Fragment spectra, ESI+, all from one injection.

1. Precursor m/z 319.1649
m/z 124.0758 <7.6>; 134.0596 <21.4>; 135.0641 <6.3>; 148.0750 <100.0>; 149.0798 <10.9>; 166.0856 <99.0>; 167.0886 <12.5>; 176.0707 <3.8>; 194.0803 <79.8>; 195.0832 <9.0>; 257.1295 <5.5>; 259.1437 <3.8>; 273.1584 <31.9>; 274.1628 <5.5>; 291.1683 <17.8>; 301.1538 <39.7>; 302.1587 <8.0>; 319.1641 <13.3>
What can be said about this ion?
Likely formula C17H22N2O4 ([M+H]+, ion C17H23N2O4+). (p = 0.96). Elutes at 169 s.
Peaks:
  124.0758: C7H10NO+
  134.0596: C8H8NO+
  148.0750: C9H10NO+
  166.0856: C9H12NO2+
  194.0803: C10H12NO3+
  273.1584: C16H21N2O2+
  291.1683: C16H23N2O3+
  301.1538: C17H21N2O3+
  319.1641: C17H23N2O4+ (precursor)

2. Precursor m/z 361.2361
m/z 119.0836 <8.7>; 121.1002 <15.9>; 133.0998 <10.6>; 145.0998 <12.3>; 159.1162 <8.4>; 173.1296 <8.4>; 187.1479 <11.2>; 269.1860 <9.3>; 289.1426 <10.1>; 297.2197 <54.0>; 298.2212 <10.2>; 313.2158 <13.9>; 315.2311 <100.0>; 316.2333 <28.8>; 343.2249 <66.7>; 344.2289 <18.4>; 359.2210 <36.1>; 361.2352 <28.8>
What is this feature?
Composition C22H33O4+; not identified further. (p = 1.00). Elutes at 205 s.
Peaks:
  121.1002: C9H13+
  133.0998: C10H13+
  145.0998: C11H13+
  159.1162: C12H15+
  187.1479: C14H19+
  289.1426: C17H21O4+
  297.2197: C21H29O+
  313.2158: C21H29O2+
  315.2311: C21H31O2+
  343.2249: C22H31O3+
  361.2352: C22H33O4+ (precursor)

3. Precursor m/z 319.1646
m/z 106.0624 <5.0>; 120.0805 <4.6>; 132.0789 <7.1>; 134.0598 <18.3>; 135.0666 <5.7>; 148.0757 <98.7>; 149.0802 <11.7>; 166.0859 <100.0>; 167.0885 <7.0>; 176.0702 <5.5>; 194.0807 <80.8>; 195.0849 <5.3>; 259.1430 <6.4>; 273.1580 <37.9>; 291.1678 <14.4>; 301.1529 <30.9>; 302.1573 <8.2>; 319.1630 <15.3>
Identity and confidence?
Likely formula C17H22N2O4 ([M+H]+, ion C17H23N2O4+). (p = 0.96). Elutes at 167 s.
Peaks:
  120.0805: C8H10N+
  132.0789: C9H10N+
  134.0598: C8H8NO+
  148.0757: C9H10NO+
  166.0859: C9H12NO2+
  176.0702: C10H10NO2+
  194.0807: C10H12NO3+
  259.1430: C15H19N2O2+
  273.1580: C16H21N2O2+
  291.1678: C16H23N2O3+
  301.1529: C17H21N2O3+
  319.1630: C17H23N2O4+ (precursor)

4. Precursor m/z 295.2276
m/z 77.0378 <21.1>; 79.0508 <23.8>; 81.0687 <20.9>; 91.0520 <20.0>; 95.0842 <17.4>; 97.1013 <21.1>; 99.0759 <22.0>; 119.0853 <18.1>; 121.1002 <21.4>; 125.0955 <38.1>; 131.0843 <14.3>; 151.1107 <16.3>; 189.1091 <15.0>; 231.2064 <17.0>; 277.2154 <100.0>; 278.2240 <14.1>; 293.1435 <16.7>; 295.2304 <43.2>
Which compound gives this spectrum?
Composition C18H31O3+; not identified further. (p = 0.98). Elutes at 189 s.
Peaks:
  77.0378: C6H5+
  81.0687: C6H9+
  95.0842: C7H11+
  97.1013: C7H13+
  119.0853: C9H11+
  121.1002: C9H13+
  125.0955: C8H13O+
  131.0843: C10H11+
  151.1107: C10H15O+
  277.2154: C18H29O2+
  278.2240: C18H30O2+•

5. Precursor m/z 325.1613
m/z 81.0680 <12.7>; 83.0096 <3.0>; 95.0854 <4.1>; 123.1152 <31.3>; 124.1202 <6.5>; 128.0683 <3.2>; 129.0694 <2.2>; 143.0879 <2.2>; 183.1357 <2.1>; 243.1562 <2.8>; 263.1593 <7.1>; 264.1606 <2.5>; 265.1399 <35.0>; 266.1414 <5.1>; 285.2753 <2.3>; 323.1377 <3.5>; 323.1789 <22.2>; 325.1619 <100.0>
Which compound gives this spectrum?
Likely formula C15H26O6 ([M+Na]+, ion C15H26NaO6+). (p = 0.95). Elutes at 224 s.
Peaks:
  83.0096: C2H4NaO2+
  95.0854: C7H11+
  123.1152: C9H15+
  129.0694: C10H9+
  183.1357: C11H19O2+
  263.1593: C14H24NaO3+
  265.1399: C13H22NaO4+
  325.1619: C15H26NaO6+ (precursor)
Candidates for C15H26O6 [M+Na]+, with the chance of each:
  2,2-bis(acetyloxymethyl)heptyl acetate, CCCCCC(COC(C)=O)(COC(C)=O)COC(C)=O, p=0.08
  (3,6-diacetyloxy-2,4-dimethylheptyl) acetate, CC(=O)OCC(C)C(OC(C)=O)C(C)CC(C)OC(C)=O, p=0.08
  something else, p=0.84

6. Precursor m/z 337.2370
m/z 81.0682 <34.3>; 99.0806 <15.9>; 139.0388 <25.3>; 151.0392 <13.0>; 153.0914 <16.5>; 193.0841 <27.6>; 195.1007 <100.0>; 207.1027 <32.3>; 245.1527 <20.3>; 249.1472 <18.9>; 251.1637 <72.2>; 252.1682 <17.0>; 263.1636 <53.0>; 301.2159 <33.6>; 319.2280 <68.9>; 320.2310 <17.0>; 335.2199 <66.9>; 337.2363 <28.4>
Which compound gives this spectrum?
Likely formula C20H32O4 ([M+H]+, ion C20H33O4+). (p = 0.94). Elutes at 229 s.
Peaks:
  99.0806: C6H11O+
  139.0388: C7H7O3+
  193.0841: C11H13O3+
  195.1007: C11H15O3+
  249.1472: C15H21O3+
  251.1637: C15H23O3+
  263.1636: C16H23O3+
  301.2159: C20H29O2+
  337.2363: C20H33O4+ (precursor)

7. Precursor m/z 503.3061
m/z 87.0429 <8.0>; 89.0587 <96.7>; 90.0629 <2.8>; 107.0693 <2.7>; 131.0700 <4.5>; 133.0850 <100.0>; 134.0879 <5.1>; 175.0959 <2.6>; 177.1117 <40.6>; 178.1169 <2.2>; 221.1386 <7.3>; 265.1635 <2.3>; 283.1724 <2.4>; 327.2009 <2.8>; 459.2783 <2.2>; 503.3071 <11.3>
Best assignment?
C22H46O12, seen as [M+H]+. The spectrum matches undecaethylene glycol, OCCOCCOCCOCCOCCOCCOCCOCCOCCOCCOCCO (MSI level 2). (Organooxygen compounds). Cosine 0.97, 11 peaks. Elutes at 154 s.
Peaks:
  87.0429: C4H7O2+
  89.0587: C4H9O2+ (*CCOCCO)
  107.0693: C4H11O3+ (*OCCOCCO)
  131.0700: C6H11O3+
  133.0850: C6H13O3+ (*CCOCCOCCO)
  175.0959: C8H15O4+
  177.1117: C8H17O4+ (*CCOCCOCCOCCO)
  265.1635: C12H25O6+ (*CCOCCOCCOCCOCCOCCO)
  283.1724: C12H27O7+ (*OCCOCCOCCOCCOCCOCCO)
  327.2009: C14H31O8+ (*OCCOCCOCCOCCOCCOCCOCCO)
  503.3071: C22H47O12+ (precursor)

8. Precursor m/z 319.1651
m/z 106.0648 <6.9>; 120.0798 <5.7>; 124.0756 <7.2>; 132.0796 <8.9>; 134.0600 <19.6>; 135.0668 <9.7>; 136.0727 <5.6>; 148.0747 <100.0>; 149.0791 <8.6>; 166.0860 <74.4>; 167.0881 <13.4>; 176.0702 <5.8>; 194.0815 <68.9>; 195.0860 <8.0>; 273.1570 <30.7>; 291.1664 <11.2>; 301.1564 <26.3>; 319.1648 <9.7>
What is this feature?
Likely formula C17H22N2O4 ([M+H]+, ion C17H23N2O4+). (p = 0.85). Elutes at 168 s.
Peaks:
  106.0648: C7H8N+
  120.0798: C8H10N+
  124.0756: C7H10NO+
  132.0796: C9H10N+
  134.0600: C8H8NO+
  148.0747: C9H10NO+
  166.0860: C9H12NO2+
  176.0702: C10H10NO2+
  273.1570: C16H21N2O2+
  291.1664: C16H23N2O3+
  319.1648: C17H23N2O4+ (precursor)

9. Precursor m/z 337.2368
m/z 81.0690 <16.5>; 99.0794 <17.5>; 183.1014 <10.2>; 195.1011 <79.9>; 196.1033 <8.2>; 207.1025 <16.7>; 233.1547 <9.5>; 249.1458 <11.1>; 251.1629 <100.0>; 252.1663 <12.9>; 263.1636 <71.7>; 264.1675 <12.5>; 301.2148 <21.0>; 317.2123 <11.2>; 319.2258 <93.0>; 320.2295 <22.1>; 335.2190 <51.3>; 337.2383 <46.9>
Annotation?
Composition C20H33O4+; not identified further. (p = 1.00). Elutes at 230 s.
Peaks:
  81.0690: C6H9+
  99.0794: C6H11O+
  183.1014: C10H15O3+
  195.1011: C11H15O3+
  249.1458: C15H21O3+
  251.1629: C15H23O3+
  263.1636: C16H23O3+
  301.2148: C20H29O2+
  319.2258: C20H31O3+
  337.2383: C20H33O4+ (precursor)

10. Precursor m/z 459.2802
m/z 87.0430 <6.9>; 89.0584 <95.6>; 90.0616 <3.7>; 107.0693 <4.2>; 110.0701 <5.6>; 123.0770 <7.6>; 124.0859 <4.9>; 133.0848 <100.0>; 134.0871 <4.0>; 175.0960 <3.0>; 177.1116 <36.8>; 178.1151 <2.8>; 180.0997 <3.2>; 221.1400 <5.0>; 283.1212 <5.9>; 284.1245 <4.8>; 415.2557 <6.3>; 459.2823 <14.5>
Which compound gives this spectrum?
Tentative: decaethylene glycol (C20H42O11, [M+H]+), OCCOCCOCCOCCOCCOCCOCCOCCOCCOCCO, or a close isomer. Class: Organic oxygen compounds > Organooxygen compounds. Elutes at 150 s.
Peaks:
  87.0430: C4H7O2+
  89.0584: C4H9O2+
  107.0693: C4H11O3+
  133.0848: C6H13O3+
  175.0960: C8H15O4+
  177.1116: C8H17O4+
  459.2823: C20H43O11+ (precursor)

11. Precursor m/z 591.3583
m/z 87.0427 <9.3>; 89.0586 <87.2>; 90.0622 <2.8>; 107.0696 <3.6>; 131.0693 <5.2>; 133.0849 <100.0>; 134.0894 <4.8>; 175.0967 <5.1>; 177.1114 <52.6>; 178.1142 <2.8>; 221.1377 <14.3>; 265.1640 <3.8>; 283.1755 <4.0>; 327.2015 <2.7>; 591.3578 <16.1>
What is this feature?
Level 2: HO-PEG13-OH | C26H54O14 | [M+H]+ | OCCOCCOCCOCCOCCOCCOCCOCCOCCOCCOCCOCCOCCO. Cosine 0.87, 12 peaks. Elutes at 157 s.
Peaks:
  87.0427: C4H7O2+
  89.0586: C4H9O2+ (*CCOCCO)
  131.0693: C6H11O3+
  133.0849: C6H13O3+ (*CCOCCOCCO)
  177.1114: C8H17O4+ (*CCOCCOCCOCCO)
  221.1377: C10H21O5+ (*CCOCCOCCOCCOCCO)
  265.1640: C12H25O6+ (*CCOCCOCCOCCOCCOCCO)
  591.3578: C26H55O14+ (precursor)

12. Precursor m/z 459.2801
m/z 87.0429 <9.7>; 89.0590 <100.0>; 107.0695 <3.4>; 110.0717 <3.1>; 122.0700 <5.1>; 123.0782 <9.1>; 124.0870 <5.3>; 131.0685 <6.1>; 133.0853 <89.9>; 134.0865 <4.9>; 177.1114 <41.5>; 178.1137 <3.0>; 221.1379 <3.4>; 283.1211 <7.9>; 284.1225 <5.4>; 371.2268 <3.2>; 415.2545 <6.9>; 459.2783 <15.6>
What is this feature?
Level 3: C20H42O11 | [M+H]+ | decaethylene glycol or isomer | OCCOCCOCCOCCOCCOCCOCCOCCOCCOCCO. (Organic oxygen compounds > Organooxygen compounds). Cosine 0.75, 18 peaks. Elutes at 149 s.
Peaks:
  87.0429: C4H7O2+
  89.0590: C4H9O2+
  107.0695: C4H11O3+
  131.0685: C6H11O3+
  133.0853: C6H13O3+
  177.1114: C8H17O4+
  221.1379: C10H21O5+
  371.2268: C16H35O9+
  459.2783: C20H43O11+ (precursor)

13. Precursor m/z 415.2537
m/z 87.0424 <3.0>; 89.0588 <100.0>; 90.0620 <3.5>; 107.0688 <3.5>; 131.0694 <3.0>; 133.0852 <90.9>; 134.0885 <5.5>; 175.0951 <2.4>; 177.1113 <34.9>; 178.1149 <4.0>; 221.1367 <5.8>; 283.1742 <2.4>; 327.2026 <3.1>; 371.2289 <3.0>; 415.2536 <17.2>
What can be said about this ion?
Neutral formula C18H38O10 ([M+H]+); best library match Nonaethylene glycol, SMILES OCCOCCOCCOCCOCCOCCOCCOCCOCCO. Class: Organic oxygen compounds / Organooxygen compounds. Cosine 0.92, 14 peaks. Elutes at 150 s.
Peaks:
  87.0424: C4H7O2+
  89.0588: C4H9O2+ (*CCOCCO)
  107.0688: C4H11O3+ (*OCCOCCO)
  131.0694: C6H11O3+
  133.0852: C6H13O3+ (*CCOCCOCCO)
  175.0951: C8H15O4+
  177.1113: C8H17O4+ (*CCOCCOCCOCCO)
  221.1367: C10H21O5+ (*CCOCCOCCOCCOCCO)
  283.1742: C12H27O7+ (*OCCOCCOCCOCCOCCOCCO)
  415.2536: C18H39O10+ (precursor)

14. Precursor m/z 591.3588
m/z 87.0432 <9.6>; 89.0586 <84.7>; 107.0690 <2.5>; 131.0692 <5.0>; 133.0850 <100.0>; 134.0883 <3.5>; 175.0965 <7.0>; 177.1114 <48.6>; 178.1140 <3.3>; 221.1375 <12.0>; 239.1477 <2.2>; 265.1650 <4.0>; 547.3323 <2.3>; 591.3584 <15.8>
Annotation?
Level 2: HO-PEG13-OH | C26H54O14 | [M+H]+ | C(COCCOCCOCCOCCOCCOCCOCCO)OCCOCCOCCOCCOCCO. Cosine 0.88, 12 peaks. Elutes at 157 s.
Peaks:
  87.0432: C4H7O2+
  89.0586: C4H9O2+ (*CCOCCO)
  131.0692: C6H11O3+
  133.0850: C6H13O3+ (*CCOCCOCCO)
  177.1114: C8H17O4+ (*CCOCCOCCOCCO)
  221.1375: C10H21O5+ (*CCOCCOCCOCCOCCO)
  591.3584: C26H55O14+ (precursor)

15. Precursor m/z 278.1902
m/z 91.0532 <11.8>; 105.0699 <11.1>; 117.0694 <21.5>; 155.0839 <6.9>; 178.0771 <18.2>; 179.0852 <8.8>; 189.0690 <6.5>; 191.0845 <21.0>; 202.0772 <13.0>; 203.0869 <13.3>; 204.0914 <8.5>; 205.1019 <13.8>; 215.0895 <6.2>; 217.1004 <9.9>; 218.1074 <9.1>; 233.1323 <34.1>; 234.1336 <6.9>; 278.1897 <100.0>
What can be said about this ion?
Composition C20H24N+; not identified further. Likely class: Dibenzocycloheptenes. (p = 1.00). Elutes at 200 s.
Peaks:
  91.0532: C7H7+
  105.0699: C8H9+
  117.0694: C9H9+
  155.0839: C12H11+
  178.0771: C14H10+•
  179.0852: C14H11+
  191.0845: C15H11+
  204.0914: C16H12+•
  218.1074: C17H14+•
  233.1323: C18H17+
  278.1897: C20H24N+ (precursor)

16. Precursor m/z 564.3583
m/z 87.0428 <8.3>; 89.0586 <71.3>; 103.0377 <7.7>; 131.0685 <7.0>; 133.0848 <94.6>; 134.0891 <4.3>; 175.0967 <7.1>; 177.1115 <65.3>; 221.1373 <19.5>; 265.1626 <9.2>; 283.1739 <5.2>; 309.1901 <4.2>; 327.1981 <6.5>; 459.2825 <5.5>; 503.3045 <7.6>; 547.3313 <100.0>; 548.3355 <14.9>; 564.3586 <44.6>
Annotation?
C24H50O13, [M+NH4]+: dodecaethylene glycol or an isomer (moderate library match). C(COCCOCCOCCOCCOCCOCCOCCOCCOCCO)OCCOCCO. Class: Organic oxygen compounds / Organooxygen compounds. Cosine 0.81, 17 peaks. Elutes at 156 s.
Peaks:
  87.0428: C4H7O2+
  89.0586: C4H9O2+
  131.0685: C6H11O3+
  133.0848: C6H13O3+
  177.1115: C8H17O4+
  221.1373: C10H21O5+
  265.1626: C12H25O6+
  309.1901: C14H29O7+
  503.3045: C22H47O12+
  547.3313: C24H51O13+
  564.3586: C24H54NO13+ (precursor)

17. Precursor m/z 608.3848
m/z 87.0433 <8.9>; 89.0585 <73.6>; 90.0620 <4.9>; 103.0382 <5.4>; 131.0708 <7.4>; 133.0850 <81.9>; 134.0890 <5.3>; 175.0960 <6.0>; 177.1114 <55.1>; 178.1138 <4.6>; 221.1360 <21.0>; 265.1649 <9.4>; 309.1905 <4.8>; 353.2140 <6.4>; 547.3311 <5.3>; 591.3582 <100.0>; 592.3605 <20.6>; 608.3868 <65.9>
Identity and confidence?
Formula C26H54O14 ([M+NH4]+), rings plus double bonds: 0. No structure assigned. Elutes at 158 s.
Peaks:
  87.0433: C4H7O2+
  89.0585: C4H9O2+
  103.0382: C4H7O3+
  133.0850: C6H13O3+
  175.0960: C8H15O4+
  177.1114: C8H17O4+
  221.1360: C10H21O5+
  309.1905: C14H29O7+
  547.3311: C24H51O13+
  591.3582: C26H55O14+
  608.3868: C26H58NO14+ (precursor)

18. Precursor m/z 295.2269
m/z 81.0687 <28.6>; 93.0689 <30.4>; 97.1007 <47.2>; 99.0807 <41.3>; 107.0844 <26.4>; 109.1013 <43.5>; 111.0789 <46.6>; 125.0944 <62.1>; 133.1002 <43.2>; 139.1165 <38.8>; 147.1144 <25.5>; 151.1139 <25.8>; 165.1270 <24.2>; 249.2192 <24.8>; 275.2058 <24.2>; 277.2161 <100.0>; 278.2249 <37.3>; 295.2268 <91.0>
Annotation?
Composition C18H31O3+; not identified further. (p = 1.00). Elutes at 189 s.
Peaks:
  81.0687: C6H9+
  93.0689: C7H9+
  97.1007: C7H13+
  99.0807: C6H11O+
  107.0844: C8H11+
  109.1013: C8H13+
  111.0789: C7H11O+
  125.0944: C8H13O+
  133.1002: C10H13+
  165.1270: C11H17O+
  249.2192: C17H29O+
  277.2161: C18H29O2+
  295.2268: C18H31O3+ (precursor)

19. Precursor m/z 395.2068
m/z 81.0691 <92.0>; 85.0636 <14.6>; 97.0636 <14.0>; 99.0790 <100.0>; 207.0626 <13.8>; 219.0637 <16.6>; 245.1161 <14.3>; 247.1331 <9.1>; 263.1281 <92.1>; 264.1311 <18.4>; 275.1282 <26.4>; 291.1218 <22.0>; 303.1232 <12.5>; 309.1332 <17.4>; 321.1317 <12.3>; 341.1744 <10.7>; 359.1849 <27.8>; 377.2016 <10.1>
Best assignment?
Likely formula C21H30O7 ([M+H]+, ion C21H31O7+). (p = 0.95). Elutes at 200 s.
Peaks:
  81.0691: C6H9+
  85.0636: C5H9O+
  97.0636: C6H9O+
  99.0790: C6H11O+
  207.0626: C11H11O4+
  219.0637: C12H11O4+
  245.1161: C15H17O3+
  291.1218: C16H19O5+
  309.1332: C16H21O6+
  321.1317: C17H21O6+
  341.1744: C21H25O4+
  359.1849: C21H27O5+
Candidates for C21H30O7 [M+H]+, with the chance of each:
  CC(C)=CCC1(O)C(=O)C(C(=O)CC(C)C)=C(O)C1(O)C(=O)C=CC(C)(C)O, p=0.09
  CCC(C)C(=O)C1=C(O)C(O)(C(=O)C=CC(C)(C)O)C(O)(CC=C(C)C)C1=O, p=0.06
  something else, p=0.85

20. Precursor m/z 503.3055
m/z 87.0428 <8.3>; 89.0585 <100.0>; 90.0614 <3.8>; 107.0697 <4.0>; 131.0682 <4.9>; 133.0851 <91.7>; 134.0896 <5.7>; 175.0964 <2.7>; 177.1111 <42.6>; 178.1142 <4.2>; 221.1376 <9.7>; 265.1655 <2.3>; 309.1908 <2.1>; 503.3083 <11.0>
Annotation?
Putatively undecaethylene glycol (C22H46O12, [M+H]+): OCCOCCOCCOCCOCCOCCOCCOCCOCCOCCOCCO. Class: Organooxygen compounds. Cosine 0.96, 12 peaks. Elutes at 153 s.
Peaks:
  87.0428: C4H7O2+
  89.0585: C4H9O2+ (*CCOCCO)
  107.0697: C4H11O3+ (*OCCOCCO)
  133.0851: C6H13O3+ (*CCOCCOCCO)
  175.0964: C8H15O4+
  177.1111: C8H17O4+ (*CCOCCOCCOCCO)
  221.1376: C10H21O5+ (*CCOCCOCCOCCOCCO)
  503.3083: C22H47O12+ (precursor)

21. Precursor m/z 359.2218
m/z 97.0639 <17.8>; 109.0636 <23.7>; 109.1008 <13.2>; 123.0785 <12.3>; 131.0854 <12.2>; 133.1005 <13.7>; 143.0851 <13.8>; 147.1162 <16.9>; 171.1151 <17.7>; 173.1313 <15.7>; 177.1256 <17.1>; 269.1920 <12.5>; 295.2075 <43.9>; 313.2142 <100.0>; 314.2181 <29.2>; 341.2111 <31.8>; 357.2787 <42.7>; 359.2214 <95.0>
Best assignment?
Likely formula C22H30O4 ([M+H]+, ion C22H31O4+). Likely class: Steroids and steroid derivatives. (p = 0.94). Elutes at 201 s.
Peaks:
  97.0639: C6H9O+
  109.0636: C7H9O+
  109.1008: C8H13+
  123.0785: C8H11O+
  131.0854: C10H11+
  133.1005: C10H13+
  143.0851: C11H11+
  147.1162: C11H15+
  171.1151: C13H15+
  173.1313: C13H17+
  177.1256: C12H17O+
  313.2142: C21H29O2+
  341.2111: C22H29O3+
  359.2214: C22H31O4+ (precursor)
Candidates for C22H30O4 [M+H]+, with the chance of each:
  CC(=O)C1(OC=O)CCC2C3CCC4=CC(=O)CCC4(C)C3CCC21C, p=0.04
  CC1CC2C3CCC4=CC(=O)CCC4(C)C3CCC2(C)C1C(=O)C(=O)O, p=0.04
  3-hydroxy-9-oxo-9,10-seco-23,24-bisnor-1,3,5-cholatrienoate, Cc1ccc(O)cc1CCC1C(=O)CCC2(C)C(C(C)C(=O)O)CCC12, p=0.03
  CC(C(=O)O)C1CCC2C3CCC4=CC(=O)CCC4(C)C3CC(=O)C12C (in silico), p=0.03
  something else, p=0.86

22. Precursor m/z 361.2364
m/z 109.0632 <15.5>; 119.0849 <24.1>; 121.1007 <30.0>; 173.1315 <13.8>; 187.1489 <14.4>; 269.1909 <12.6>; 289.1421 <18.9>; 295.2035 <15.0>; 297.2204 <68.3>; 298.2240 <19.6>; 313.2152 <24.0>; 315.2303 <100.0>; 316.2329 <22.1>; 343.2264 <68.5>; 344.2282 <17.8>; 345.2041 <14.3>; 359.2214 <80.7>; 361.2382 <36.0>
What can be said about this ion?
Composition C22H33O4+; not identified further. (p = 0.99). Elutes at 206 s.
Peaks:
  109.0632: C7H9O+
  119.0849: C9H11+
  121.1007: C9H13+
  173.1315: C13H17+
  289.1421: C17H21O4+
  295.2035: C21H27O+
  297.2204: C21H29O+
  313.2152: C21H29O2+
  315.2303: C21H31O2+
  343.2264: C22H31O3+
  345.2041: C21H29O4+
  361.2382: C22H33O4+ (precursor)

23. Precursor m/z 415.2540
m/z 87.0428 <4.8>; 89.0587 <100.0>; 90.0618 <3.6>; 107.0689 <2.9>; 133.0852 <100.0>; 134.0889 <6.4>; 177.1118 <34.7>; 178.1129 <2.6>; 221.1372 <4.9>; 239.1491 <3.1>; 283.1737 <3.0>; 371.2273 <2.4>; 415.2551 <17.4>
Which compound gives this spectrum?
Neutral formula C18H38O10 ([M+H]+); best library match Nonaethylene glycol, SMILES OCCOCCOCCOCCOCCOCCOCCOCCOCCO. Compound class: Organooxygen compounds. Elutes at 149 s.
Peaks:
  87.0428: C4H7O2+
  89.0587: C4H9O2+ (*CCOCCO)
  107.0689: C4H11O3+ (*OCCOCCO)
  133.0852: C6H13O3+ (*CCOCCOCCO)
  177.1118: C8H17O4+ (*CCOCCOCCOCCO)
  221.1372: C10H21O5+ (*CCOCCOCCOCCOCCO)
  283.1737: C12H27O7+ (*OCCOCCOCCOCCOCCOCCO)
  371.2273: C16H35O9+
  415.2551: C18H39O10+ (precursor)

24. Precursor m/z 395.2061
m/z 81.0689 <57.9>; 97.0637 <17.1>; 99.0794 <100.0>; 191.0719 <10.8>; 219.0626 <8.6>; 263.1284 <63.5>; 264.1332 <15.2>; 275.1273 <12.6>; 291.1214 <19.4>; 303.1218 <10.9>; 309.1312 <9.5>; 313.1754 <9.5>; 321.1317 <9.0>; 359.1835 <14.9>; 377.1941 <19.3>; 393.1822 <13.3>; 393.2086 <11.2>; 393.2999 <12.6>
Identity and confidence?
Likely formula C21H30O7 ([M+H]+, ion C21H31O7+). (p = 0.93). Elutes at 202 s.
Peaks:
  81.0689: C6H9+
  97.0637: C6H9O+
  99.0794: C6H11O+
  219.0626: C12H11O4+
  275.1273: C16H19O4+
  291.1214: C16H19O5+
  309.1312: C16H21O6+
  321.1317: C17H21O6+
  359.1835: C21H27O5+
  377.1941: C21H29O6+
Candidates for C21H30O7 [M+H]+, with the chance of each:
  CC(C)=CCC1(O)C(=O)C(C(=O)CC(C)C)=C(O)C1(O)C(=O)C=CC(C)(C)O, p=0.09
  CCC(C)C(=O)C1=C(O)C(O)(C(=O)C=CC(C)(C)O)C(O)(CC=C(C)C)C1=O, p=0.06
  something else, p=0.85

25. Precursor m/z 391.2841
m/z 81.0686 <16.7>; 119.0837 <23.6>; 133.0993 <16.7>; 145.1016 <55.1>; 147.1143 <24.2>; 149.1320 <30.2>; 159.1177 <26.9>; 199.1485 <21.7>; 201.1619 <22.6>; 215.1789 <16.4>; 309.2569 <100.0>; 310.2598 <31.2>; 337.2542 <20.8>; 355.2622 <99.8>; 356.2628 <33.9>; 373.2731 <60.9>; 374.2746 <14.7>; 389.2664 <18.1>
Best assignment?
Putatively 12-Ketolithocholic acid (C24H38O4, [M+H]+): CC(CCC(=O)O)C1CCC2C3CCC4CC(O)CCC4(C)C3CC(=O)C12C. Belongs to Steroids and steroid derivatives. Elutes at 231 s.
Peaks:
  81.0686: C6H9+
  119.0837: C9H11+
  133.0993: C10H13+
  149.1320: C11H17+
  201.1619: C15H21+
  215.1789: C16H23+
  309.2569: C23H33+
  355.2622: C24H35O2+
  373.2731: C24H37O3+

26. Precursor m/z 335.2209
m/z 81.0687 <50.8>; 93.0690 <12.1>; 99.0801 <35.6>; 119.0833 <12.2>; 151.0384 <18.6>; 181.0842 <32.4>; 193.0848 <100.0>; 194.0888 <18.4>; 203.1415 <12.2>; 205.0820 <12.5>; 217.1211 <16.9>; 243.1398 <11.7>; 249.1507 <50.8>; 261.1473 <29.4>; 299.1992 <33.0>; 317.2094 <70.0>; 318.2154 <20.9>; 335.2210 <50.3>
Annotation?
Likely formula C20H30O4 ([M+H]+, ion C20H31O4+). (p = 0.92). Elutes at 209 s.
Peaks:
  81.0687: C6H9+
  93.0690: C7H9+
  99.0801: C6H11O+
  151.0384: C8H7O3+
  181.0842: C10H13O3+
  193.0848: C11H13O3+
  203.1415: C14H19O+
  217.1211: C14H17O2+
  261.1473: C16H21O3+
  299.1992: C20H27O2+
  317.2094: C20H29O3+
  335.2210: C20H31O4+ (precursor)

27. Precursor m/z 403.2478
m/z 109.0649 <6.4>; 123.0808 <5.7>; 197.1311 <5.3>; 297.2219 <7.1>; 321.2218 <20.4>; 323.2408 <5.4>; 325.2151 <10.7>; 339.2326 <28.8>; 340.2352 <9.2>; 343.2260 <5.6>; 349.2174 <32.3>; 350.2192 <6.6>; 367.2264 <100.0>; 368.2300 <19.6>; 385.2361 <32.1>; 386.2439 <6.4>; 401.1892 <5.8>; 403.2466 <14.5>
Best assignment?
Likely formula C24H34O5 ([M+H]+, ion C24H35O5+). Likely class: Steroids and steroid derivatives. (p = 0.92). Elutes at 187 s.
Peaks:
  109.0649: C7H9O+
  197.1311: C15H17+
  325.2151: C22H29O2+
  343.2260: C22H31O3+
  367.2264: C24H31O3+
  385.2361: C24H33O4+
  403.2466: C24H35O5+ (precursor)

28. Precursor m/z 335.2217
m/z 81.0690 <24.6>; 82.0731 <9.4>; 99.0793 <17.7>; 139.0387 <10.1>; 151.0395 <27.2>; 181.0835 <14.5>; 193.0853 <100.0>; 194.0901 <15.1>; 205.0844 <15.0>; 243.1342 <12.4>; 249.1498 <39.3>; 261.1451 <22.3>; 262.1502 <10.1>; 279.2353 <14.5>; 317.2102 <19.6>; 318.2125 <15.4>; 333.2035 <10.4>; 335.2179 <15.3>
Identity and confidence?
Likely formula C20H30O4 ([M+H]+, ion C20H31O4+). (p = 0.91). Elutes at 215 s.
Peaks:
  81.0690: C6H9+
  99.0793: C6H11O+
  139.0387: C7H7O3+
  181.0835: C10H13O3+
  193.0853: C11H13O3+
  205.0844: C12H13O3+
  261.1451: C16H21O3+
  317.2102: C20H29O3+
  335.2179: C20H31O4+ (precursor)

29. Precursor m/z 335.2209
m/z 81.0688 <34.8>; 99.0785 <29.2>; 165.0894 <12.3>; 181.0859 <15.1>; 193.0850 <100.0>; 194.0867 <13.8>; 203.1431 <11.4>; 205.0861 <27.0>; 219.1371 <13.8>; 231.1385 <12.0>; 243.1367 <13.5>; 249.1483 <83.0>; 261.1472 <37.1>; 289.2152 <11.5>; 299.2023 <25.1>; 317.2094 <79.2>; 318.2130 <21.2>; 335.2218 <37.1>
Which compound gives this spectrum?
Likely formula C20H30O4 ([M+H]+, ion C20H31O4+). (p = 0.91). Elutes at 210 s.
Peaks:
  81.0688: C6H9+
  165.0894: C10H13O2+
  181.0859: C10H13O3+
  193.0850: C11H13O3+
  219.1371: C14H19O2+
  249.1483: C15H21O3+
  261.1472: C16H21O3+
  289.2152: C19H29O2+
  317.2094: C20H29O3+
  335.2218: C20H31O4+ (precursor)

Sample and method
Organism or sample type: Homo sapiens
Acquired on: maXis
Sample: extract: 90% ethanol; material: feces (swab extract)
Project: AMG 500 09202016
